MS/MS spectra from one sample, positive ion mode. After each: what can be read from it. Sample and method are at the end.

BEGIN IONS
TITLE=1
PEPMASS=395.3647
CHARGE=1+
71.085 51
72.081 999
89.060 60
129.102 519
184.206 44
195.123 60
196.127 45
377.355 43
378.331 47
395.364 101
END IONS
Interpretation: Level 4: C24H47N2O2+. Retention time: 3.7 min. CE 35.
Peak assignments: 395.364 C24H47N2O2+ precursor; 184.206 C12H26N+; 129.102 C6H13N2O+; 72.081 C4H10N+; 71.085 C5H11+

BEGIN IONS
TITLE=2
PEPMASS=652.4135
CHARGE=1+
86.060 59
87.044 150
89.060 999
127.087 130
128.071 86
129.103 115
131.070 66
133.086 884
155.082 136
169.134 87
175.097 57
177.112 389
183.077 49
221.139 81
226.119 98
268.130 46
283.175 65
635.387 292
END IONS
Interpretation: Ion formula C28H62NO15+; adduct and structure open. Retention time: 1.6 min. CE 35.
Peak assignments: 635.387 C28H59O15+ (NH3 lost); 283.175 C12H27O7+; 221.139 C10H21O5+; 177.112 C8H17O4+; 175.097 C8H15O4+; 133.086 C6H13O3+; 131.070 C6H11O3+; 89.060 C4H9O2+; 87.044 C4H7O2+

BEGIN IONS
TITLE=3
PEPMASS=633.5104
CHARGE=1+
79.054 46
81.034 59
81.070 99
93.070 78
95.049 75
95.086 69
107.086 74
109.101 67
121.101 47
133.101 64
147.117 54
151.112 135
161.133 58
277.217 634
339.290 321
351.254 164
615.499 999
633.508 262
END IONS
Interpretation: Ion formula C39H69O6+; adduct and structure open. Retention time: 6.0 min. CE 35.
Peak assignments: 633.508 C39H69O6+ precursor; 615.499 C39H67O5+ (H2O lost); 351.254 C21H35O4+; 339.290 C21H39O3+; 277.217 C18H29O2+; 161.133 C12H17+; 151.112 C10H15O+; 147.117 C11H15+; 133.101 C10H13+; 109.101 C8H13+; 107.086 C8H11+; 95.086 C7H11+; 95.049 C6H7O+; 93.070 C7H9+; 81.070 C6H9+; 81.034 C5H5O+; 79.054 C6H7+

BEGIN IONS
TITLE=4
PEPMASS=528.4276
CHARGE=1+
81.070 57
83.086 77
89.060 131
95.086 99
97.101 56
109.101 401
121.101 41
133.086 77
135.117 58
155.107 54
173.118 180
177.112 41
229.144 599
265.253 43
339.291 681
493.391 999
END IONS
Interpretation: Ion formula C30H58NO6+; adduct and structure open. Retention time: 3.5 min. CE 35.
Peak assignments: 493.391 C30H53O5+ (H2O + NH3 lost); 339.291 C21H39O3+; 265.253 C18H33O+; 229.144 C12H21O4+; 173.118 C9H17O3+; 155.107 C9H15O2+; 109.101 C8H13+; 97.101 C7H13+; 95.086 C7H11+; 83.086 C6H11+; 81.070 C6H9+

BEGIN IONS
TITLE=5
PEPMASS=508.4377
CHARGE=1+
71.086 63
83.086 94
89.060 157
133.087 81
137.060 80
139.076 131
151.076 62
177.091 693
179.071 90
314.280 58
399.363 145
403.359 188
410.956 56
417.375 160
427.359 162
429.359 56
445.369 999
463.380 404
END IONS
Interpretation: Ion formula probably C31H58NO4+. Retention time: 4.9 min. CE 35.
Peak assignments: 463.380 C29H51O4+ (C2H7N lost); 445.369 C29H49O3+ (C2H9NO lost); 427.359 C29H47O2+ (C2H11NO2 lost); 403.359 C27H47O2+; 399.363 C28H47O+; 179.071 C10H11O3+; 177.091 C11H13O2+; 151.076 C9H11O2+; 139.076 C8H11O2+; 137.060 C8H9O2+; 83.086 C6H11+; 71.086 C5H11+

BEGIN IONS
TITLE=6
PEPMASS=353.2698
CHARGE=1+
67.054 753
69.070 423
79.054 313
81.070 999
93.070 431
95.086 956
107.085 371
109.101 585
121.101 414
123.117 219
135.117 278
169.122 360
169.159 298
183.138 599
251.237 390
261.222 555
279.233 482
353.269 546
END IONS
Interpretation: Ion formula C21H37O4+; adduct and structure open. Retention time: 2.1 min. CE 35.
Peak assignments: 353.269 C21H37O4+ precursor; 279.233 C18H31O2+ (C3H6O2 lost); 261.222 C18H29O+ (C3H8O3 lost); 251.237 C17H31O+; 183.138 C11H19O2+; 169.159 C11H21O+; 169.122 C10H17O2+; 123.117 C9H15+; 109.101 C8H13+; 107.085 C8H11+; 95.086 C7H11+; 93.070 C7H9+; 81.070 C6H9+; 79.054 C6H7+; 69.070 C5H9+; 67.054 C5H7+

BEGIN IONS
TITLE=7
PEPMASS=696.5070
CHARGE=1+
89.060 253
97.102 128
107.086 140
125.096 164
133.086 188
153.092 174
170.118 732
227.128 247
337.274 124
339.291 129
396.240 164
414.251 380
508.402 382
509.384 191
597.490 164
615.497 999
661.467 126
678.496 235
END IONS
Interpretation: Formula C39H69NO9 ([M+H]+), rings plus double bonds: 6. No structure assigned. Retention time: 3.0 min. CE 35.
Peak assignments: 678.496 C39H68NO8+ (H2O lost); 661.467 C39H65O8+ (H2O + NH3 lost); 509.384 C30H53O6+; 508.402 C30H54NO5+; 414.251 C21H36NO7+; 396.240 C21H34NO6+; 339.291 C24H37N+•; 337.274 C21H37O3+; 227.128 C12H19O4+; 170.118 C9H16NO2+; 153.092 C9H13O2+; 125.096 C8H13O+; 107.086 C8H11+; 97.102 C7H13+

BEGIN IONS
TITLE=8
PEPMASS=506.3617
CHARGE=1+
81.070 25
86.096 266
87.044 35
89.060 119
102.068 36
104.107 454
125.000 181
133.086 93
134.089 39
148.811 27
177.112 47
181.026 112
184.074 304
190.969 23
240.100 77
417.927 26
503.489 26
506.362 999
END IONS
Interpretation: Lipid LPC O-18:2 (C26H52NO6P, [M+H]+); chains and positions are not fixed. Retention time: 2.6 min. CE 35.
Peak assignments: 506.362 C26H53NO6P+ precursor; 240.100 C8H19NO5P+; 184.074 C5H15NO4P+; 181.026 C5H10O5P+; 125.000 C2H6O4P+; 104.107 C5H14NO+; 87.044 C4H7O2+; 86.096 C5H12N+; 81.070 C6H9+

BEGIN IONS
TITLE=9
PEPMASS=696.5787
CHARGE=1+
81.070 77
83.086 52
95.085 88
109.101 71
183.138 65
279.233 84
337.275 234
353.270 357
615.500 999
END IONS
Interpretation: Ion formula probably C41H78NO7+. Retention time: 3.4 min. CE 35.
Peak assignments: 615.500 C39H67O5+ (C2H11NO2 lost); 353.270 C21H37O4+; 337.275 C21H37O3+; 279.233 C18H31O2+; 183.138 C11H19O2+; 109.101 C8H13+; 95.085 C7H11+; 83.086 C6H11+; 81.070 C6H9+

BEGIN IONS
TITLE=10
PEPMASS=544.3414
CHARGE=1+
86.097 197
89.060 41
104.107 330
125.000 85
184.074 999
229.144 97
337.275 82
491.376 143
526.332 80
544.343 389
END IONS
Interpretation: [M+H]+ of LPC 20:4, C28H50NO7P (rule-based lipid annotation). Retention time: 2.2 min. CE 35.
Peak assignments: 544.343 C28H51NO7P+ precursor; 526.332 C28H49NO6P+ (H2O lost); 337.275 C21H37O3+; 229.144 C12H21O4+; 184.074 C5H15NO4P+; 125.000 C2H6O4P+; 104.107 C5H14NO+; 86.097 C5H12N+

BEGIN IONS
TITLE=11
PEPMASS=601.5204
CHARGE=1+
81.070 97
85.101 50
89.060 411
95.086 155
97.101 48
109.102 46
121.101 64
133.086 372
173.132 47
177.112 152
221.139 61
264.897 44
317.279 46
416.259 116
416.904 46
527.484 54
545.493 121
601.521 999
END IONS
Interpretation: Ion formula C39H69O4+; adduct and structure open. This ion alone may not settle the call. Retention time: 6.4 min. CE 35.
Peak assignments: 601.521 C39H69O4+ precursor; 545.493 C36H65O3+ (C3H4O lost); 527.484 C36H63O2+ (C3H6O2 lost); 173.132 C13H17+; 109.102 C8H13+; 97.101 C7H13+; 95.086 C7H11+; 85.101 C6H13+; 81.070 C6H9+

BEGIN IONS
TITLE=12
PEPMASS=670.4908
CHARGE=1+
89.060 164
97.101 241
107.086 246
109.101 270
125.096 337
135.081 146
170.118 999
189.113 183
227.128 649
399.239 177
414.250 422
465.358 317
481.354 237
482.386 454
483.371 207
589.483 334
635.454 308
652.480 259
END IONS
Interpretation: C37H68NO9+; most likely C37H67NO9 as [M+H]+. No structure assigned. Retention time: 3.0 min. CE 35.
Peak assignments: 652.480 C37H66NO8+ (H2O lost); 635.454 C37H63O8+ (H2O + NH3 lost); 482.386 C28H52NO5+; 481.354 C28H49O6+; 465.358 C28H49O5+; 414.250 C21H36NO7+; 399.239 C21H35O7+; 227.128 C12H19O4+; 189.113 C9H17O4+; 170.118 C9H16NO2+; 135.081 C9H11O+; 125.096 C8H13O+; 109.101 C8H13+; 107.086 C8H11+; 97.101 C7H13+

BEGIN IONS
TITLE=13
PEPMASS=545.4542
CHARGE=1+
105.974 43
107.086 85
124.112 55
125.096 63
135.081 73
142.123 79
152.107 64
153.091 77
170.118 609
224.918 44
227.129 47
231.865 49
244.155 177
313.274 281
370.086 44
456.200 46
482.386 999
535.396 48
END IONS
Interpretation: C30H61N2O6+; most likely C30H57NO6 as [M+NH4]+. No structure assigned. Retention time: 2.8 min. CE 35.
Peak assignments: 482.386 C28H52NO5+ (C2H9NO lost); 313.274 C19H37O3+; 244.155 C12H22NO4+; 170.118 C9H16NO2+; 153.091 C9H13O2+; 152.107 C9H14NO+; 142.123 C8H16NO+; 135.081 C9H11O+; 125.096 C8H13O+; 124.112 C8H14N+; 107.086 C8H11+
Candidates for C30H57NO6 [M+NH4]+, with the chance of each: 0.09 CCCCCCCCCCCCCCCCCC(=O)OC(CO)COC(=O)CCCCCCCC(N)=O (in silico); 0.06 CCCCCCCCCCCCCCCCCC(=O)OCC(CO)OC(=O)CCCCCCCC(N)=O (in silico); 0.85 other

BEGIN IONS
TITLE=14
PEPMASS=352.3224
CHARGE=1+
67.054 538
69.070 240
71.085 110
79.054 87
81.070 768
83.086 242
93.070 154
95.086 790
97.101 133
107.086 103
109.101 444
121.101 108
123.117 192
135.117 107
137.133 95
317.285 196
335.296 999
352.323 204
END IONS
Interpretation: C22H42NO2+; most likely C22H38O2 as [M+NH4]+. No structure assigned. Class: Fatty Acyls. Retention time: 2.5 min. CE 35.
Peak assignments: 352.323 C22H42NO2+ precursor; 335.296 C22H39O2+ (NH3 lost); 317.285 C22H37O+ (H2O + NH3 lost); 137.133 C10H17+; 123.117 C9H15+; 109.101 C8H13+; 107.086 C8H11+; 97.101 C7H13+; 95.086 C7H11+; 93.070 C7H9+; 83.086 C6H11+; 81.070 C6H9+; 79.054 C6H7+; 71.085 C5H11+; 69.070 C5H9+; 67.054 C5H7+

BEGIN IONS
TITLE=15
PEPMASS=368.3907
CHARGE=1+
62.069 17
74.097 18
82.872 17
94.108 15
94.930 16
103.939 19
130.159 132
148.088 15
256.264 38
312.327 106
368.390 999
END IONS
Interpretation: C24H50NO+; most likely C24H49NO as [M+H]+. No structure assigned. Class: Fatty Acyls. Retention time: 6.3 min. CE 35.
Peak assignments: 368.390 C24H50NO+ precursor; 312.327 C20H42NO+ (C4H8 lost); 256.264 C16H34NO+; 130.159 C8H20N+; 74.097 C4H12N+
Candidates for C24H49NO [M+H]+, with the chance of each: 0.50 N,N-dibutylhexadecanamide, CCCCCCCCCCCCCCCC(=O)N(CCCC)CCCC; 0.50 other

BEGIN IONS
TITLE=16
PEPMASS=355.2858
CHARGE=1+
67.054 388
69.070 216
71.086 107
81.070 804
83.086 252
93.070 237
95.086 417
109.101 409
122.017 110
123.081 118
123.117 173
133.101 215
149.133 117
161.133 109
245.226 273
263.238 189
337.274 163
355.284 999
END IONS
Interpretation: Ion formula C21H39O4+; adduct and structure open. Possibly formed in the source. Retention time: 2.3 min. CE 35.
Peak assignments: 355.284 C21H39O4+ precursor; 337.274 C21H37O3+ (H2O lost); 263.238 C18H31O+ (C3H8O3 lost); 245.226 C18H29+; 161.133 C12H17+; 149.133 C11H17+; 133.101 C10H13+; 123.117 C9H15+; 123.081 C8H11O+; 109.101 C8H13+; 95.086 C7H11+; 93.070 C7H9+; 83.086 C6H11+; 81.070 C6H9+; 71.086 C5H11+; 69.070 C5H9+; 67.054 C5H7+

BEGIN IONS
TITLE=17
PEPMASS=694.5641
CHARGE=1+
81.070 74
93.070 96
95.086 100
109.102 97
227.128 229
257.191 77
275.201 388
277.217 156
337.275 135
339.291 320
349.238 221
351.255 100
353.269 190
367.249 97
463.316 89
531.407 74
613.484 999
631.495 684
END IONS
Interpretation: Best formula C41H75NO7 as [M+H]+; not identified further. Retention time: 3.7 min. CE 35.
Peak assignments: 631.495 C39H67O6+ (C2H9NO lost); 613.484 C39H65O5+ (C2H11NO2 lost); 367.249 C21H35O5+; 353.269 C21H37O4+; 351.255 C21H35O4+; 349.238 C21H33O4+; 339.291 C21H39O3+; 337.275 C21H37O3+; 277.217 C18H29O2+; 275.201 C18H27O2+; 227.128 C12H19O4+; 109.102 C8H13+; 95.086 C7H11+; 93.070 C7H9+; 81.070 C6H9+

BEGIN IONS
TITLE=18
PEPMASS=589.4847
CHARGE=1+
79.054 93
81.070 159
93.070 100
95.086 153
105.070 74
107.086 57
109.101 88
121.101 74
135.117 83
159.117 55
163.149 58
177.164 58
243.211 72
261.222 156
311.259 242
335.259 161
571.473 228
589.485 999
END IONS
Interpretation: Ion formula C37H65O5+; adduct and structure open. Retention time: 4.5 min. CE 35.
Peak assignments: 589.485 C37H65O5+ precursor; 571.473 C37H63O4+ (H2O lost); 335.259 C21H35O3+; 311.259 C19H35O3+; 261.222 C18H29O+; 243.211 C18H27+; 177.164 C13H21+; 163.149 C12H19+; 159.117 C12H15+; 109.101 C8H13+; 107.086 C8H11+; 105.070 C8H9+; 95.086 C7H11+; 93.070 C7H9+; 81.070 C6H9+; 79.054 C6H7+

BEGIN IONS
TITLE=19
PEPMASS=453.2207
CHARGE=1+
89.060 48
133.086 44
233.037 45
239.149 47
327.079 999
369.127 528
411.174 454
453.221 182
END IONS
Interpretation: Ion formula C27H34O4P+; adduct and structure open. Retention time: 3.0 min. CE 35.
Peak assignments: 453.221 C27H34O4P+ precursor; 411.174 C24H28O4P+ (C3H6 lost); 369.127 C21H22O4P+ (C6H12 lost); 327.079 C18H16O4P+; 233.037 C12H10O3P+

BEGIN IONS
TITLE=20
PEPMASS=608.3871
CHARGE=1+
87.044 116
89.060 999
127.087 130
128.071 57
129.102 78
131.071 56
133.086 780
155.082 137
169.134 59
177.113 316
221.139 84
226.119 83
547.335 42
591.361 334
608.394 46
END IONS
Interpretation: Ion formula C26H58NO14+; adduct and structure open. Class: Organooxygen compounds. Retention time: 1.6 min. CE 35.
Peak assignments: 591.361 C26H55O14+ (NH3 lost); 547.335 C24H51O13+ (C2H7NO lost); 221.139 C10H21O5+; 177.113 C8H17O4+; 133.086 C6H13O3+; 131.071 C6H11O3+; 89.060 C4H9O2+; 87.044 C4H7O2+

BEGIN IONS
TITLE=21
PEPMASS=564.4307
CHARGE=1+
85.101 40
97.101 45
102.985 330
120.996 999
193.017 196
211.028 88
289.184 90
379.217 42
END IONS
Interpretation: Ion formula C30H62NO6S+; adduct and structure open. Retention time: 5.7 min. CE 35.
Peak assignments: 379.217 C18H35O6S+; 289.184 C15H29O3S+; 211.028 C6H11O6S+; 193.017 C6H9O5S+; 120.996 C3H5O3S+; 102.985 C3H3O2S+; 97.101 C7H13+; 85.101 C6H13+

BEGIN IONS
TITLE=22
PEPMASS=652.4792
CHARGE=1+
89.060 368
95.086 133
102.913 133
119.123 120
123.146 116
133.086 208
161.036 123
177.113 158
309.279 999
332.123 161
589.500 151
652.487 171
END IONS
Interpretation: Ion formula C37H66NO8+; adduct and structure open. This ion alone may not settle the call. Retention time: 2.9 min. CE 35.
Peak assignments: 309.279 C20H37O2+; 95.086 C7H11+

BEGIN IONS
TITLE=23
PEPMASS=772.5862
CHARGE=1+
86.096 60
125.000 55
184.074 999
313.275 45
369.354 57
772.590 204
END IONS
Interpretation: C43H83NO8P+; most likely C43H82NO8P as [M+H]+. No structure assigned. Retention time: 7.2 min. CE 35.
Peak assignments: 772.590 C43H83NO8P+ precursor; 313.275 C19H37O3+; 184.074 C5H15NO4P+; 125.000 C2H6O4P+; 86.096 C5H12N+

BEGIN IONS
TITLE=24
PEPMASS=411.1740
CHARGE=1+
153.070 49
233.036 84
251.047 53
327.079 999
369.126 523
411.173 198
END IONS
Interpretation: Bis(2-isopropylphenyl) phenyl phosphate, C24H27O4P, [M+H]+, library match (level 2). SMILES CC(C)c1ccccc1OP(=O)(Oc1ccccc1)Oc1ccccc1C(C)C. Retention time: 2.6 min. CE 35.
Peak assignments: 411.173 C24H28O4P+ precursor; 369.126 C21H22O4P+ (C3H6 lost); 327.079 C18H16O4P+ (C6H12 lost); 251.047 C12H12O4P+; 233.036 C12H10O3P+; 153.070 C12H9+

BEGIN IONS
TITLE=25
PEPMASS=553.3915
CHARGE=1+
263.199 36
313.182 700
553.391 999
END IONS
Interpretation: C30H58NaO5S+; most likely C30H58O5S as [M+Na]+. No structure assigned. Class: Carboxylic acids and derivatives. This ion alone may not settle the call. Retention time: 5.7 min. CE 35.
Peak assignments: 553.391 C30H58NaO5S+ precursor; 313.182 C15H30NaO3S+; 263.199 C15H28NaO2+

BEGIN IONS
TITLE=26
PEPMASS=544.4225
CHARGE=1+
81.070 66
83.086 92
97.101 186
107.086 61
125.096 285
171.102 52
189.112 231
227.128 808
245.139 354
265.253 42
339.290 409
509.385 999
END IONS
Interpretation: Ion formula C30H58NO7+; adduct and structure open. Retention time: 3.2 min. CE 35.
Peak assignments: 509.385 C30H53O6+ (H2O + NH3 lost); 339.290 C21H39O3+; 265.253 C18H33O+; 245.139 C12H21O5+; 227.128 C12H19O4+; 189.112 C9H17O4+; 171.102 C9H15O3+; 125.096 C8H13O+; 107.086 C8H11+; 97.101 C7H13+; 83.086 C6H11+; 81.070 C6H9+

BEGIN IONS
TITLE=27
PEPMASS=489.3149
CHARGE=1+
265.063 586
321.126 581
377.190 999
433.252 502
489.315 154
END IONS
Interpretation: C29H46O4P+; most likely C29H45O4P as [M+H]+. No structure assigned. Class: Organic phosphoric acids and derivatives. Retention time: 4.0 min. CE 35.
Peak assignments: 489.315 C29H46O4P+ precursor; 433.252 C25H38O4P+ (C4H8 lost); 377.190 C21H30O4P+; 321.126 C17H22O4P+; 265.063 C13H14O4P+
Candidates for C29H45O4P [M+H]+, with the chance of each: 0.30 bis(2,4-ditert-butylphenyl) methyl phosphate, COP(=O)(Oc1ccc(C(C)(C)C)cc1C(C)(C)C)Oc1ccc(C(C)(C)C)cc1C(C)(C)C; 0.08 Cc1cc(C(C)(C)C)c(OP(=O)(O)Oc2ccc(C(C)(C)C)cc2C(C)(C)C)c(C(C)(C)C)c1 (in silico); 0.62 other

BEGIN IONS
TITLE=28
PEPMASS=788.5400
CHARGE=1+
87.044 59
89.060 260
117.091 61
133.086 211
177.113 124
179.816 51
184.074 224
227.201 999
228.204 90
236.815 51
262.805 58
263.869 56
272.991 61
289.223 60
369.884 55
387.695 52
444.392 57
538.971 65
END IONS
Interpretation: Ion formula C38H78NO15+; adduct and structure open. Retention time: 2.6 min. CE 35.
Peak assignments: 227.201 C14H27O2+; 184.074 C9H12O4+•; 177.113 C8H17O4+; 133.086 C6H13O3+; 117.091 C6H13O2+; 89.060 C4H9O2+; 87.044 C4H7O2+
Candidates for C38H74O15 [M+NH4]+, with the chance of each: 0.13 CCCCCCCCCCCC(=O)OCCOCCOCCOCCOCCOCCOCCOCCOCCOCCOCCOCCOC(C)=O; 0.06 CCCCCCCCCCCC(=O)OCCOCCOCCOCCOCCOCCOCCOCCOCCOCCOCCOCCC(=O)OC; 0.81 other

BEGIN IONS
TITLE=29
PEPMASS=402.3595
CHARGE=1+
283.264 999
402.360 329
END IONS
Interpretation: Ion formula C23H48NO4+; adduct and structure open. Retention time: 2.5 min. CE 35.
Peak assignments: 402.360 C23H48NO4+ precursor; 283.264 C18H35O2+

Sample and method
Organism: Homo sapiens
Instrument: Obitrap ID-X Tribrid
Method: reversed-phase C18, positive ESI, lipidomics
Clinical group: deceased body donor
Decomposition stage: Fresh
Material: tibial bone
Time: 2-10 days (fresh, pre-placement)
Title: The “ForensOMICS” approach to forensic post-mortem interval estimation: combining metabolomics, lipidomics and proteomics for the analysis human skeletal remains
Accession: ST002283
